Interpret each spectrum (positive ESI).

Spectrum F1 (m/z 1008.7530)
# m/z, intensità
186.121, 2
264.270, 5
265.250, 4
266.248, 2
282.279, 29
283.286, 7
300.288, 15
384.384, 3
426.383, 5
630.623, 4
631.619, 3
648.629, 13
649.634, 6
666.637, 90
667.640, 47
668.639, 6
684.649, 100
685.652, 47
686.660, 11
Lipid Hex2Cer 42:0;O4 (C54H105NO15, [M+H]+); chains and positions are not fixed. tR 8.7 min.
Peak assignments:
m/z 282.279 C18H36NO+
m/z 300.288 C18H38NO2+
m/z 648.629 C42H82NO3+
m/z 666.637 C42H84NO4+
m/z 684.649 C42H86NO5+
m/z 686.660 C42H88NO5+

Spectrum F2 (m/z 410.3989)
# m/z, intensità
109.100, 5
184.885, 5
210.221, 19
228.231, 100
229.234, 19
Composition C26H52NO2+; not identified further. tR 9.5 min.
Peak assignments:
m/z 109.100 C8H13+
m/z 210.221 C14H28N+
m/z 228.231 C14H30NO+

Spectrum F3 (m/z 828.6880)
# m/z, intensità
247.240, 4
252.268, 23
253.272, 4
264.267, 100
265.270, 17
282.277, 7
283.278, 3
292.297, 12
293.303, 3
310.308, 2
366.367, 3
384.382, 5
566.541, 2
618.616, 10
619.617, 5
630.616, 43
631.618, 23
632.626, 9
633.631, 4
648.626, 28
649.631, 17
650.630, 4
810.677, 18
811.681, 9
Ion C48H94NO9+, likely [M+H]+ of C48H93NO9; structure open. Likely class: Sphingolipids. tR 9.9 min.
Chance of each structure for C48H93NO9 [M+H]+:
CCCCCCCCCCCCCC=CC(O)C(COC1OC(CO)C(O)C(O)C1O)NC(=O)OCCCCCCCCCCCCCCCCCCCCCCC 0.07
none of these 0.93
Peak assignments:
m/z 247.240 C18H31+
m/z 252.268 C17H34N+
m/z 264.267 C18H34N+
m/z 282.277 C18H36NO+
m/z 292.297 C20H38N+
m/z 384.382 C24H50NO2+
m/z 618.616 C41H80NO2+
m/z 619.617 C45H79+
m/z 630.616 C42H80NO2+
m/z 631.618 C46H79+
m/z 648.626 C42H82NO3+
m/z 810.677 C48H92NO8+ (H2O lost)

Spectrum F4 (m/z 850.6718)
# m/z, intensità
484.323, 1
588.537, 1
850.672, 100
Lipid HexCer 42:1;O3 (C48H93NO9, [M+Na]+); chains and positions are not fixed. Another ion of the same compound would help confirm this. tR 9.9 min.

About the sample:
Species: Homo sapiens
MS platform: maXis
Preparation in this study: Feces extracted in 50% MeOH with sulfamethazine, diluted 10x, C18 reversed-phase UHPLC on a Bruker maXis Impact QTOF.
Sample: treatment: no buffer; extract: 50% methanol; clinical group: HIV infection with opioid and methamphetamine addiction; material: feces; method: C18 RP-UHPLC, Bruker maXis Impact
Dataset: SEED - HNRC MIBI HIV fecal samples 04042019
